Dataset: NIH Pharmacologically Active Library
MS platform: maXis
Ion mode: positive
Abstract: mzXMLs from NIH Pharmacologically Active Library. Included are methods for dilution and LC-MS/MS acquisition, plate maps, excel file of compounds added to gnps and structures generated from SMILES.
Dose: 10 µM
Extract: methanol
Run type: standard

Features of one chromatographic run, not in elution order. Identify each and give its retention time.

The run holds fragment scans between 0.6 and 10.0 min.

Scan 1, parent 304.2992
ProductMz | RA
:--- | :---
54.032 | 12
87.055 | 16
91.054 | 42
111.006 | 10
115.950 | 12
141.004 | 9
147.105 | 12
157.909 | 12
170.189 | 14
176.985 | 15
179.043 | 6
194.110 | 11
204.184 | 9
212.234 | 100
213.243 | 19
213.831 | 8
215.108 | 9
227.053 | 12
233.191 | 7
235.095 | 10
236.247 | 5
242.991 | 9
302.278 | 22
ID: The ion is C21H38N+. RT = 325 s.
Assigned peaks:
  91.054 C7H7+
  170.189 C11H24N+
  212.234 C14H30N+ (C7H8 lost)

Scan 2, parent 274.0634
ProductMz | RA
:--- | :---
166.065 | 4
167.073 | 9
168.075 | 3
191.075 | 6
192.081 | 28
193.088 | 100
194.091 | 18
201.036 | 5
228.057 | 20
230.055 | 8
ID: C15H13ClNO2+; most likely C15H12ClNO2 as [M+H]+. No structure assigned. RT = 310 s.
Assigned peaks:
  192.081 C14H10N+ (CH3ClO2 lost)
  228.057 C14H11ClN+ (CH2O2 lost)

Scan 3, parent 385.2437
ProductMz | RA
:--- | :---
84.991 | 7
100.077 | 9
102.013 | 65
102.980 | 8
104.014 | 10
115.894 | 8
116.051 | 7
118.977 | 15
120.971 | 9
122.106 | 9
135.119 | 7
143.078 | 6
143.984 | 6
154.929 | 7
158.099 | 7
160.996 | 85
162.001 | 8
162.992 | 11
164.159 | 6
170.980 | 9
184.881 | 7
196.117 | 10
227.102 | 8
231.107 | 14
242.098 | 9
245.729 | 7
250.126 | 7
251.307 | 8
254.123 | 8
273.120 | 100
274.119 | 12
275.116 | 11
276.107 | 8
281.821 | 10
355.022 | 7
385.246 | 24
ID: C19H37N4S2+; most likely C19H36N4S2 as [M+H]+. No structure assigned. RT = 494 s.
Assigned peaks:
  158.099 C8H16NS+
  196.117 C11H18NS+
  273.120 C11H21N4S2+
  385.246 precursor
Candidates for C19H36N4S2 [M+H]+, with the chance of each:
  0.37 4,6-bis(octylsulfanyl)-1,3,5-triazin-2-amine, CCCCCCCCSc1nc(N)nc(SCCCCCCCC)n1
  0.11 6-(dioctylamino)-1H-1,3,5-triazine-2,4-dithione, CCCCCCCCN(CCCCCCCC)c1nc(=S)[nH]c(=S)[nH]1
  0.08 6-[bis(2-ethylhexyl)amino]-1H-1,3,5-triazine-2,4-dithione, CCCCC(CC)CN(CC(CC)CCCC)c1nc(=S)[nH]c(=S)[nH]1
  0.06 CCCCC(CC)CSc1nc(N)nc(SCC(CC)CCCC)n1 (in silico)
  0.38 none of these

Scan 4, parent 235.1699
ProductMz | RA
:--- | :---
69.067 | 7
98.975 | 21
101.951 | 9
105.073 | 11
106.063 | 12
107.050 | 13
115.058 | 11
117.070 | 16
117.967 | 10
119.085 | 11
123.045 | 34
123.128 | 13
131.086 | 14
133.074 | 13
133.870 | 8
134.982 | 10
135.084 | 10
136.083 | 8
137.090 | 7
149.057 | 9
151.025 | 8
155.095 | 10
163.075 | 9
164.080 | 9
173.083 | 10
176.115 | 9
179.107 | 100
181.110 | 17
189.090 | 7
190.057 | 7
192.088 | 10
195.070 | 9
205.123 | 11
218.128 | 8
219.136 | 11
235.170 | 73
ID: The ion is C15H23O2+. RT = 350 s.
Assigned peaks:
  107.050 C7H7O+
  117.070 C9H9+
  119.085 C9H11+
  123.045 C7H7O2+
  131.086 C10H11+
  163.075 C10H11O2+ (C5H12 lost)
  179.107 C11H15O2+ (C4H8 lost)
  205.123 C13H17O2+ (C2H6 lost)
  219.136 C14H19O2+ (CH4 lost)
  235.170 precursor

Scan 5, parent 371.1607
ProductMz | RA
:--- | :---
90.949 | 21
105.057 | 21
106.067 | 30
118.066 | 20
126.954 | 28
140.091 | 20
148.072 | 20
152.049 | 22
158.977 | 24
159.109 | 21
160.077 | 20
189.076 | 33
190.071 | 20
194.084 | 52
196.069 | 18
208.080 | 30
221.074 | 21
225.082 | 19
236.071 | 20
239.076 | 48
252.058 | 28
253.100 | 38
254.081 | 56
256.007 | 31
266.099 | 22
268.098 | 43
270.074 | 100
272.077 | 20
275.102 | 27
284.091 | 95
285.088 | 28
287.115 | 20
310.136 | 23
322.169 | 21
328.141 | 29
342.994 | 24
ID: The ion is C20H23N2O5+. RT = 333 s.
Assigned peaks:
  118.066 C8H8N+
  152.049 C11H6N+
  160.077 C10H10NO+
  189.076 C8H13O5+
  190.071 C7H12NO5+
  236.071 C15H10NO2+
  254.081 C15H12NO3+
  266.099 C13H16NO5+
  268.098 C16H14NO3+
  270.074 C15H12NO4+
  275.102 C14H15N2O4+ (C6H8O lost)
  284.091 C16H14NO4+ (C4H9NO lost)

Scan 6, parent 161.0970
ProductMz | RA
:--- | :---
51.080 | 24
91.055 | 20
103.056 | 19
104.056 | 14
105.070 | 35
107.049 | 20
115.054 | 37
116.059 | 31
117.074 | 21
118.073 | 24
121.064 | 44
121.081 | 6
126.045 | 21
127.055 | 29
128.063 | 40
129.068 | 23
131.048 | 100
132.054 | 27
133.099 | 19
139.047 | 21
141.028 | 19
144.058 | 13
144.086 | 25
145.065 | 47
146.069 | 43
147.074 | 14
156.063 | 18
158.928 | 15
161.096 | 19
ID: The ion is C11H13O+. RT = 360 s.
Assigned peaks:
  91.055 C7H7+ (C4H6O lost)
  105.070 C8H9+ (C3H4O lost)
  107.049 C7H7O+ (C4H6 lost)
  115.054 C9H7+ (C2H6O lost)
  121.064 C8H9O+ (C3H4 lost)
  127.055 C10H7+ (CH6O lost)
  129.068 C10H9+ (CH4O lost)
  131.048 C9H7O+ (C2H6 lost)
  133.099 C10H13+ (CO lost)
  145.065 C10H9O+ (CH4 lost)
  161.096 precursor
